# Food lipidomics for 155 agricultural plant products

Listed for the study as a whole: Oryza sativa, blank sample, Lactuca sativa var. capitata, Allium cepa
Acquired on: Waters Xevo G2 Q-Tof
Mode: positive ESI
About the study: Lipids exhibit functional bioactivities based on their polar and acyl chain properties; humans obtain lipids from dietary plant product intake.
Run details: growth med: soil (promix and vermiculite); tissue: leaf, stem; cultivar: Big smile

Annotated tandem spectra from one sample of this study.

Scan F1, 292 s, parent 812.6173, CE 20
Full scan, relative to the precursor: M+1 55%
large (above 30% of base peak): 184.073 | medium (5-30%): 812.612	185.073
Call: Level 3: PC 38:3 | C46H86NO8P | [M+H]+. Only the total of carbons and double bonds is known.
Peaks:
  184.073 C5H15NO4P+
  812.612 C46H87NO8P+ (precursor)

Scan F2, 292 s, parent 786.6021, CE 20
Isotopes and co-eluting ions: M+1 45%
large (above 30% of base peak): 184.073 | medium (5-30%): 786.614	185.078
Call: [M+H]+ of PC 36:2, C44H84NO8P (rule-based lipid annotation). Sum composition; the individual chains are not resolved.
Peaks:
  184.073 C5H15NO4P+

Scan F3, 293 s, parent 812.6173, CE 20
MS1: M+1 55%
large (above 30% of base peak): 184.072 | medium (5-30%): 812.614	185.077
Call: Ion C46H87NO8P+, likely [M+H]+ of C46H86NO8P; structure open. Class: Glycerophospholipids. Confidence 0.98.
Peaks:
  184.072 C5H15NO4P+
  812.614 C46H87NO8P+ (precursor)

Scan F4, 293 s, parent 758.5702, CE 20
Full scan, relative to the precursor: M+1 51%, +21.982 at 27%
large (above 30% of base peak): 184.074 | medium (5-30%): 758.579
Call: Ion C42H81NO8P+, likely [M+H]+ of C42H80NO8P; structure open. Class: Glycerophospholipids. Confidence 0.91.
Peaks:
  184.074 C5H15NO4P+

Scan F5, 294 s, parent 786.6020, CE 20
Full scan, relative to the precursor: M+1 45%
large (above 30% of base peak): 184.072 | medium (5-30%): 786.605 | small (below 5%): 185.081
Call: PC 36:2, C44H84NO8P, [M+H]+; phosphatidylcholine by its class-specific fragments. Sum composition; the individual chains are not resolved.
Peaks:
  184.072 C5H15NO4P+
  786.605 C44H85NO8P+ (precursor)

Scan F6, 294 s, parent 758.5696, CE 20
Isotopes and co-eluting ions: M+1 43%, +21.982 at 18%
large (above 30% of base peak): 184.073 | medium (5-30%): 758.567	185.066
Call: Ion C42H81NO8P+, likely [M+H]+ of C42H80NO8P; structure open. Class: Glycerophospholipids. Confidence 0.93.
Peaks:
  184.073 C5H15NO4P+
  758.567 C42H81NO8P+ (precursor)

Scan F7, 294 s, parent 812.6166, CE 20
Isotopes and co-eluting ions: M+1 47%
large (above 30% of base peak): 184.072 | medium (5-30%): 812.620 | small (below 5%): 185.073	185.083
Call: [M+H]+ of PC 38:3, C46H86NO8P (rule-based lipid annotation).
Peaks:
  184.072 C5H15NO4P+
  812.620 C46H87NO8P+ (precursor)

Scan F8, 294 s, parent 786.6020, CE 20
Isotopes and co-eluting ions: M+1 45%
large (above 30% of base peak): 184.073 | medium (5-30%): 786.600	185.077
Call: The ion is C44H85NO8P+. Class: Glycerophospholipids. Confidence 0.99.
Peaks:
  184.073 C5H15NO4P+
  786.600 C44H85NO8P+ (precursor)

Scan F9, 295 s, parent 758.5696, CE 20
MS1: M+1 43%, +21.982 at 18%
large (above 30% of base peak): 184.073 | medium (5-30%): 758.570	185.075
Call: Lipid PC 34:2 (C42H80NO8P, [M+H]+); chains and positions are not fixed. Confidence 0.95.
Peaks:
  184.073 C5H15NO4P+
  758.570 C42H81NO8P+ (precursor)

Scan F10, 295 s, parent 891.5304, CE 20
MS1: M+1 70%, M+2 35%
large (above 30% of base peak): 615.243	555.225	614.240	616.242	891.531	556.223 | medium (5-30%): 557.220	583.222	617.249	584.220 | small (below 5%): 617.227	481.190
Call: No confident match or formula.

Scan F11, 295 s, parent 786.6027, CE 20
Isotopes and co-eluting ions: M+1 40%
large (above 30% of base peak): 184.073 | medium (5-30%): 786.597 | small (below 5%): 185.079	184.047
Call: PC 36:2, C44H84NO8P, [M+H]+; phosphatidylcholine by its class-specific fragments.
Peaks:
  184.073 C5H15NO4P+
  786.597 C44H85NO8P+ (precursor)

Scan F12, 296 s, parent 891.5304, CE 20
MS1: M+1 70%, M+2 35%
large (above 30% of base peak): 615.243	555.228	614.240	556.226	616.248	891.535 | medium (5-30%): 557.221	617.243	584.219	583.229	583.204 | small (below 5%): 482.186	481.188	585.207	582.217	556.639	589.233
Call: Unknown.

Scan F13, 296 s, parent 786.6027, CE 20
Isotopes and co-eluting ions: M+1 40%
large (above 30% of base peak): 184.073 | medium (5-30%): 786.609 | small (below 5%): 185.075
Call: The ion is C44H85NO8P+. Class: Glycerophospholipids. Confidence 0.96.
Peaks:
  184.073 C5H15NO4P+
  786.609 C44H85NO8P+ (precursor)

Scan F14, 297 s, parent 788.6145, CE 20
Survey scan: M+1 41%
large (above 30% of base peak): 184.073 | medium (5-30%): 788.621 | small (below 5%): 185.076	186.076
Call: Ion C44H87NO8P+, likely [M+H]+ of C44H86NO8P; structure open. Class: Glycerophospholipids. Confidence 0.99.
Peaks:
  184.073 C5H15NO4P+
  788.621 C44H87NO8P+ (precursor)

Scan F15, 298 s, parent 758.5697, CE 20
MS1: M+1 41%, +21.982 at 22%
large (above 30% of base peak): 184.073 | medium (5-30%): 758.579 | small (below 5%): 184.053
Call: phosphatidylcholine; PC 34:2; C42H80NO8P; [M+H]+.
Peaks:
  184.073 C5H15NO4P+

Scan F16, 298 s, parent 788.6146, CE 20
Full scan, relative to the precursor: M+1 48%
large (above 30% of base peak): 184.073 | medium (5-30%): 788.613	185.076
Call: PC 36:1, C44H86NO8P, [M+H]+; phosphatidylcholine by its class-specific fragments.
Peaks:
  184.073 C5H15NO4P+
  788.613 C44H87NO8P+ (precursor)

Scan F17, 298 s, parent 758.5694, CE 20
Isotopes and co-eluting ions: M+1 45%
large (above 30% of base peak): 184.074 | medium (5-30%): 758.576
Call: Lipid: PC 34:2 (C42H80NO8P, [M+H]+).
Peaks:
  184.074 C5H15NO4P+
  758.576 C42H81NO8P+ (precursor)

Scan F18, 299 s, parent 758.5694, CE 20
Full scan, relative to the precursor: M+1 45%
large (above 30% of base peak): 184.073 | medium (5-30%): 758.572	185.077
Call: [M+H]+ of PC 34:2, C42H80NO8P (rule-based lipid annotation).
Peaks:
  184.073 C5H15NO4P+
  758.572 C42H81NO8P+ (precursor)
